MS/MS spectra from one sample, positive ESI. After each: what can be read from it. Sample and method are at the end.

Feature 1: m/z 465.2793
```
[303.1922:13] (C17H28NaO3+)
[321.1671:74]
[321.2039:120] (C19H29O4+)
[339.1758:11]
[359.2546:9]
[361.1971:14] (C19H30NaO5+)
[377.2646:16] (C21H38NaO4+ (C3H4O3 lost))
[447.2703:319] (C24H40NaO6+ (H2O lost))
[465.2808:1000] (C24H42NaO7+ precursor)
```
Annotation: Ion C24H42NaO7+, likely [M+Na]+ of C24H42O7; structure open. Elutes at 946 s.

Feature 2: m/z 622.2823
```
[76.9469:57]
[95.9787:57]
[149.0230:407] (C8H5O3+)
[150.9537:72]
[163.0387:67] (C9H7O3+)
[179.1532:66]
[189.0549:154] (C11H9O3+)
[193.0492:279] (C10H9O4+)
[207.0660:174]
[211.8164:61]
[248.8482:66]
[255.0872:164] (C15H13NO3+•)
[265.0715:229] (C16H11NO3+•)
[279.0880:76]
[293.1374:1000] (C16H21O5+)
[295.1179:718]
[298.7509:60]
[309.0967:147]
[323.1140:60]
[323.1502:80]
[328.7181:69]
[341.0674:73]
[355.0811:133]
[359.0779:103]
[381.1600:65]
[385.0915:102]
[393.2508:61]
[407.1402:65]
[417.1185:121]
[443.1356:128]
[449.2639:68]
[466.6787:68]
[503.0720:73]
[517.5557:71]
```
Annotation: Composition C31H44NO12+; not identified further. Class: Carboxylic acids and derivatives. Elutes at 956 s.

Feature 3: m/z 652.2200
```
[59.0487:53] (C3H7O+)
[117.0541:1000] (C5H9O3+)
[149.0225:18]
[163.0384:464] (C9H7O3+)
[184.0725:39]
[193.0490:39]
[207.0646:43] (C11H11O4+)
[283.0803:101] (C13H15O7+)
[295.1168:10]
[309.0957:735] (C15H17O7+)
[355.0795:34]
[369.0955:28]
[417.1163:205] (C21H21O9+)
[443.1317:71] (C23H23O9+)
[501.1368:162] (C25H25O11+)
[545.1627:76] (C27H29O12+)
```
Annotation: Ion C30H38NO15+, likely [M+NH4]+ of C30H34O15; structure open. Class: Carboxylic acids and derivatives. Elutes at 959 s.

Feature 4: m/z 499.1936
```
[69.0695:71] (C5H9+)
[149.0229:1000] (C8H5O3+)
[167.0336:12]
[189.0541:205] (C11H9O3+)
[191.0692:17]
[199.0747:18]
[207.0646:582] (C11H11O4+)
[217.0852:289] (C13H13O3+)
[235.0957:53] (C13H15O4+)
[253.1063:15]
[275.1269:190] (C16H19O4+)
[293.1361:12]
[355.0801:382] (C19H15O7+)
[373.0904:81] (C19H17O8+)
[383.1115:104] (C21H19O7+)
[385.1266:13]
[401.1218:122] (C21H21O8+ (C6H10O lost))
[441.1534:150] (C24H25O8+ (C3H6O lost))
[499.1942:105] (C27H31O9+ precursor)
```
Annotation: Best ion formula, uncertain: C27H31O9+. Elutes at 971 s.

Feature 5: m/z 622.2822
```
[59.0490:34]
[69.0694:35]
[117.0540:731] (C5H9O3+)
[149.0228:481] (C8H5O3+)
[163.0384:263] (C9H7O3+)
[181.0641:29]
[193.0488:411] (C10H9O4+)
[199.0746:140] (C13H11O2+)
[207.0635:39]
[217.0849:101] (C13H13O3+)
[253.1060:79] (C13H17O5+)
[255.0853:47] (C12H15O6+)
[261.1106:88] (C15H17O4+)
[265.0692:35]
[279.1217:937] (C15H19O5+)
[281.1020:26]
[283.0807:121] (C13H15O7+)
[293.1366:43] (C16H21O5+)
[295.1157:32]
[309.0958:1000] (C15H17O7+)
[323.1454:62]
[341.0638:242] (C18H13O7+)
[359.0747:34]
[369.0959:25]
[385.0901:607]
[403.1014:139] (C20H19O9+)
[417.1168:148] (C21H21O9+)
[427.1372:72]
[429.1158:193]
[435.1419:23]
[443.1322:43]
[471.1631:406]
[501.1373:102]
[515.1888:30]
[543.1826:39]
[622.2787:24] (C31H44NO12+ precursor)
```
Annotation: Ion C31H44NO12+, likely [M+NH4]+ of C31H40O12; structure open. Elutes at 979 s.

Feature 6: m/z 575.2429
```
[69.0697:5]
[149.0225:20] (C8H5O3+)
[167.0339:6]
[207.0274:9]
[217.0847:10]
[225.0725:14] (C9H14NaO5+)
[235.0962:6]
[253.1065:22] (C13H17O5+)
[255.0827:21] (C10H16NaO6+)
[265.0701:13] (C13H13O6+)
[293.1369:16] (C16H21O5+)
[321.1683:120] (C18H25O5+)
[323.1457:7]
[351.1805:6]
[355.0812:6]
[361.1606:58] (C18H26NaO6+)
[373.0904:13]
[373.1611:7]
[383.1106:5]
[391.1727:5]
[401.1201:7]
[459.1606:307] (C22H28NaO9+)
[460.1626:13]
[489.1714:28] (C23H30NaO10+ (C5H10O lost))
[575.2437:1000] (C28H40NaO11+ precursor)
```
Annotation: Ion C28H40NaO11+, likely [M+Na]+ of C28H40O11; structure open. Elutes at 989 s.

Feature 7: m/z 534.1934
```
[59.0488:42] (C3H7O+)
[69.0330:124] (C4H5O+)
[69.0693:50] (C5H9+)
[103.0388:32]
[117.0541:1000] (C5H9O3+)
[135.0649:36]
[149.0228:545] (C8H5O3+)
[154.1803:14]
[155.0696:107] (C8H11O3+)
[163.0385:199] (C9H7O3+)
[167.0329:19]
[173.0805:17]
[193.0491:47] (C10H9O4+)
[207.0648:42] (C11H11O4+)
[210.8102:13]
[217.0853:126] (C13H13O3+)
[235.0956:742] (C13H15O4+)
[249.1123:13]
[253.1072:18]
[259.1151:10]
[279.0858:14]
[283.0803:266] (C13H15O7+)
[351.1425:260] (C18H23O7+)
[383.1112:229] (C21H19O7+)
[385.1250:15]
[401.1216:248] (C21H21O8+)
[401.1703:11]
[415.1373:439] (C22H23O8+)
[427.1370:164] (C23H23O8+)
[441.1505:55]
[499.1581:102] (C26H27O10+ (H2O + NH3 lost))
```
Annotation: Ion C26H32NO11+, likely [M+NH4]+ of C26H28O11; structure open. Elutes at 990 s.

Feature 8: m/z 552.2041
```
[69.0695:214] (C5H9+)
[99.0072:102] (C4H3O3+)
[149.0229:509] (C8H5O3+)
[167.0335:34]
[185.0803:1000] (C9H13O4+)
[217.0853:66] (C13H13O3+)
[235.0959:330] (C13H15O4+)
[351.1065:236] (C17H19O8+)
[419.1689:431] (C22H27O8+)
[533.8420:10]
[552.2038:16] (C26H34NO12+ precursor)
```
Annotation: Best ion formula, uncertain: C26H34NO12+. Elutes at 992 s.

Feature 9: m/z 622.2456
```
[59.0489:40]
[69.0696:86] (C5H9+)
[117.0540:1000] (C5H9O3+)
[149.0227:708] (C8H5O3+)
[163.0384:233] (C9H7O3+)
[181.0631:18]
[193.0488:786] (C10H9O4+)
[199.0745:170] (C13H11O2+)
[207.0636:77] (C11H11O4+)
[217.0849:411] (C13H13O3+)
[235.0948:46] (C13H15O4+)
[243.0997:28]
[255.0851:231] (C12H15O6+)
[261.1102:164] (C15H17O4+)
[265.1057:50] (C14H17O5+)
[268.7965:17]
[279.1212:88] (C15H19O5+)
[283.0805:324] (C13H15O7+)
[309.0963:66] (C15H17O7+)
[323.1120:53] (C16H19O7+)
[323.1472:818] (C17H23O6+)
[341.0645:280] (C18H13O7+)
[351.1423:689] (C18H23O7+)
[359.0724:34]
[385.0900:721] (C20H17O8+)
[403.1000:175] (C20H19O9+)
[415.1367:367] (C22H23O8+)
[427.1353:105]
[432.8352:26]
[441.1493:37]
[471.1632:726] (C25H27O9+)
[499.1562:74]
[501.1378:38]
[515.1879:84] (C27H31O10+)
[543.1840:508] (C28H31O11+ (C2H9NO2 lost))
[622.2485:31] (C30H40NO13+ precursor)
```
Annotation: Ion C30H40NO13+, likely [M+NH4]+ of C30H36O13; structure open. Elutes at 996 s.

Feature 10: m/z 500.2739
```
[62.0596:190] (C2H8NO+)
[67.0539:77] (C5H7+)
[79.0538:108] (C6H7+)
[81.0694:128] (C6H9+)
[91.0538:118] (C7H7+)
[93.0694:131] (C7H9+)
[95.0851:96] (C7H11+)
[98.9840:84] (H4O4P+)
[105.0694:115] (C8H9+)
[107.0852:119] (C8H11+)
[109.1008:60] (C8H13+)
[117.0695:106] (C9H9+)
[119.0853:139] (C9H11+)
[121.1006:135] (C9H13+)
[129.0541:89] (C6H9O3+)
[131.0850:170] (C10H11+)
[133.1008:150] (C10H13+)
[135.1163:63] (C10H15+)
[143.0857:59] (C11H11+)
[145.1008:151] (C11H13+)
[147.1164:87] (C11H15+)
[157.1012:91] (C12H13+)
[159.1163:125] (C12H15+)
[161.1316:61] (C12H17+)
[171.1164:71] (C13H15+)
[173.0205:69] (C3H10O6P+)
[173.1320:101] (C13H17+)
[185.1314:75] (C14H17+)
[187.1477:65] (C14H19+)
[198.0521:55] (C5H13NO5P+)
[201.1637:139] (C15H21+)
[216.0623:79] (C5H15NO6P+)
[267.2103:81] (C20H27+)
[285.2210:72] (C20H29O+)
[328.2620:306] (C22H34NO+)
[359.2571:1000] (C23H35O3+)
```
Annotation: Level 3: LPE 20:5 | C25H42NO7P | [M+H]+. The chain is known only by its carbons and double bonds. Elutes at 1005 s.

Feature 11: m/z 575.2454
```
[51.0087:41]
[69.0697:98] (C5H9+)
[87.1205:38]
[93.9393:40]
[96.0455:50]
[100.0514:39]
[115.0868:52]
[139.1428:63]
[149.0228:1000] (C8H5O3+)
[158.0538:43]
[193.0488:809] (C10H9O4+)
[199.0752:151] (C13H11O2+)
[217.0851:564] (C13H13O3+)
[235.0955:371] (C13H15O4+)
[247.0663:46]
[253.1061:333] (C13H17O5+)
[255.0846:309] (C12H15O6+)
[261.1123:128]
[279.1219:203] (C15H19O5+)
[296.1534:45]
[321.1676:698] (C18H25O5+)
[323.1466:534]
[341.0658:263]
[359.0764:85]
[360.2642:53]
[383.1099:253] (C21H19O7+)
[385.0894:516] (C20H17O8+)
[401.1217:216] (C21H21O8+)
[403.1037:119]
[411.8462:44]
[427.1386:364]
[469.1844:131] (C26H29O8+)
[471.1629:257] (C25H27O9+)
[513.2115:110]
[525.2508:53]
[557.2315:72]
```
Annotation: Ion C30H39O11+, likely [M+H]+ of C30H38O11; structure open. Elutes at 1016 s.

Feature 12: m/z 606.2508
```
[69.0694:111] (C5H9+)
[95.0845:50] (C7H11+)
[108.0801:83]
[134.0806:59]
[144.0647:101]
[146.0956:58]
[149.0227:630] (C8H5O3+)
[152.0702:62] (C8H10NO2+)
[164.0705:43] (C9H10NO2+)
[167.0329:94] (C8H7O4+)
[193.0486:122] (C10H9O4+)
[199.0742:88] (C13H11O2+)
[200.1054:65] (C13H14NO+)
[204.0862:88] (C8H14NO5+)
[217.0854:359] (C13H13O3+)
[219.1740:66] (C15H23O+)
[235.0955:488] (C13H15O4+)
[253.1061:246] (C13H17O5+)
[269.0645:305] (C12H13O7+)
[272.1633:57] (C17H22NO2+)
[303.1577:49] (C18H23O4+)
[321.1682:986] (C18H25O5+)
[323.1480:73] (C17H23O6+)
[337.1269:718] (C17H21O7+)
[359.0724:35]
[364.2098:118] (C20H30NO5+)
[383.1113:859] (C21H19O7+)
[385.0897:48] (C20H17O8+)
[390.1870:116] (C18H30O9+•)
[401.1214:1000] (C21H21O8+)
[427.1372:232] (C23H23O8+)
[452.2781:44]
[469.1832:356] (C26H29O8+)
[544.3235:69]
[562.3351:57]
[571.2132:75]
```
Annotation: Ion C30H40NO12+, likely [M+NH4]+ of C30H36O12; structure open. Elutes at 1018 s.

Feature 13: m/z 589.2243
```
[69.0694:143] (C5H9+)
[77.9082:11]
[103.0379:14]
[107.0488:11]
[125.1604:11]
[129.0527:12]
[149.0228:1000] (C8H5O3+)
[167.0335:66] (C8H7O4+)
[181.0863:13]
[185.0434:13]
[193.0489:115] (C10H9O4+)
[199.0749:72] (C13H11O2+)
[217.0849:537] (C13H13O3+)
[227.0523:25]
[235.0956:388] (C13H15O4+)
[235.2697:11]
[253.1060:284] (C13H17O5+)
[253.9957:11]
[269.0646:415] (C12H13O7+)
[303.1580:47] (C18H23O4+)
[310.8248:12]
[321.1684:684] (C18H25O5+)
[334.8962:11]
[337.1268:481] (C17H21O7+)
[354.8313:12]
[359.0759:49]
[383.1111:680] (C21H19O7+)
[401.1214:851] (C21H21O8+)
[403.9445:15]
[422.6943:12]
[427.1367:184] (C23H23O8+)
[454.0602:12]
[469.1827:154] (C26H29O8+)
[513.2027:22]
[571.2137:31]
[589.2163:144]
```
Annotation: Best ion formula, uncertain: C30H37O12+. Elutes at 1019 s.

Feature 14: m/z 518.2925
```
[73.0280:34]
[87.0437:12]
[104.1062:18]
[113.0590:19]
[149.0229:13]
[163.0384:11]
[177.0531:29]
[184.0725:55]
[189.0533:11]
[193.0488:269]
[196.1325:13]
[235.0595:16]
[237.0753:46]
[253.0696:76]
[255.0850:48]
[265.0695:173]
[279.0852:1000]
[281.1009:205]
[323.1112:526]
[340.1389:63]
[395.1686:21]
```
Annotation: Unknown. Elutes at 1033 s.

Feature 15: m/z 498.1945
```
[69.0695:135] (C5H9+)
[76.0355:21]
[84.1016:25]
[91.9835:20]
[104.1069:25]
[113.0229:131] (C5H5O3+)
[117.0542:482] (C5H9O3+)
[131.0340:24]
[138.0984:22]
[148.1499:19]
[149.0237:79] (C8H5O3+)
[163.0385:1000] (C9H7O3+)
[168.9809:22]
[181.0491:225] (C9H9O4+)
[193.0497:49] (C10H9O4+)
[196.1319:80] (C11H18NO2+)
[197.1354:25]
[199.0958:546] (C10H15O4+)
[207.0649:116] (C11H11O4+)
[208.8034:24]
[217.0857:51] (C13H13O3+)
[241.7501:20]
[249.1110:388] (C14H17O4+)
[283.0804:496] (C13H15O7+)
[348.3835:22]
[351.1429:215] (C18H23O7+)
[365.1216:107] (C18H21O8+)
[391.1371:383] (C20H23O8+)
[399.2397:24]
```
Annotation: Ion C23H32NO11+, likely [M+NH4]+ of C23H28O11; structure open. Elutes at 1039 s.

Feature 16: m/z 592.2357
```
[59.0487:61] (C3H7O+)
[69.0693:77] (C5H9+)
[116.1146:43]
[117.0541:1000] (C5H9O3+)
[139.9962:42]
[147.8782:46]
[149.0230:465] (C8H5O3+)
[157.1009:49] (C12H13+)
[163.0376:261] (C9H7O3+)
[189.0539:202] (C11H9O3+)
[193.0497:153] (C10H9O4+)
[207.0647:911] (C11H11O4+)
[217.0848:291] (C13H13O3+)
[221.0789:58]
[235.0949:181] (C13H15O4+)
[237.0742:43] (C12H13O5+)
[247.0940:41]
[249.1313:63] (C11H21O6+)
[275.1270:119] (C16H19O4+)
[283.0797:431] (C13H15O7+)
[293.1376:864] (C16H21O5+)
[351.1430:651] (C18H23O7+)
[355.0805:151] (C19H15O7+)
[369.0972:46]
[373.0924:224]
[383.1097:125]
[385.1245:87]
[401.1233:189]
[415.1379:717] (C22H23O8+)
[427.1389:49]
[441.1530:524] (C24H25O8+)
[449.2137:46]
[474.9158:56]
[485.1787:81] (C26H29O9+)
[499.1543:158]
[557.1973:203]
```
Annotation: Ion C29H38NO12+, likely [M+NH4]+ of C29H34O12; structure open. Elutes at 1040 s.

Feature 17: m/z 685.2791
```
[99.0068:23]
[149.0229:202] (C8H5O3+)
[157.0492:60] (C7H9O4+)
[157.1009:14]
[166.1213:17]
[171.0640:20]
[189.0541:61] (C11H9O3+)
[193.0490:119] (C10H9O4+)
[199.0735:18]
[207.0647:148] (C11H11O4+)
[217.0856:57] (C13H13O3+)
[233.0800:14]
[247.0937:17]
[275.1251:47] (C14H20NaO4+)
[305.0646:20]
[305.0987:543] (C14H18NaO6+)
[323.1472:26]
[324.1541:16]
[355.0784:11]
[363.1403:27]
[364.9775:11]
[373.0925:14]
[385.0894:23]
[393.1194:47]
[403.1718:833] (C20H28NaO7+)
[404.1760:53]
[453.1123:33]
[507.1458:65] (C22H28NaO12+)
[562.4091:14]
[569.1982:558] (C28H34NaO11+)
[570.2016:47]
[579.6079:11]
[598.5975:11]
[620.1357:12]
[653.1606:12]
[685.2808:1000] (C34H46NaO13+ precursor)
```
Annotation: Ion C34H46NaO13+, likely [M+Na]+ of C34H46O13; structure open. Elutes at 1042 s.

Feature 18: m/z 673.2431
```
[69.0698:16]
[87.0738:7]
[113.8636:7]
[149.0229:49] (C8H5O3+)
[157.0499:10]
[165.1921:7]
[185.0800:16]
[207.0621:76] (C9H12NaO4+)
[217.0857:39] (C13H13O3+)
[224.0105:7]
[227.1285:7]
[235.0973:31]
[255.0833:66] (C10H16NaO6+)
[303.1620:10]
[321.1697:21]
[323.0725:45] (C13H16NaO8+)
[324.2267:7]
[347.1693:7]
[351.1069:23] (C17H19O8+)
[373.0889:31] (C17H18NaO8+)
[373.1600:13]
[405.3256:7]
[409.1434:7]
[419.1688:126] (C22H27O8+)
[441.1516:64]
[459.1607:183] (C22H28NaO9+)
[471.1636:17]
[489.1760:16]
[535.2520:13]
[557.1614:522] (C26H30NaO12+)
[558.1676:21]
[575.2477:14]
[587.1742:12]
[664.5438:11]
[667.9669:7]
[673.2438:1000] (C32H42NaO14+ precursor)
```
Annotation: Ion C32H42NaO14+, likely [M+Na]+ of C32H42O14; structure open. Elutes at 1047 s.

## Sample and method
Source given for the study: environmental samples
Instrument: LTQ Orbitrap Elite
Extract: solid phase extraction, PPL 200 mg
Material: bulk seawater dissolved organic matter
Title: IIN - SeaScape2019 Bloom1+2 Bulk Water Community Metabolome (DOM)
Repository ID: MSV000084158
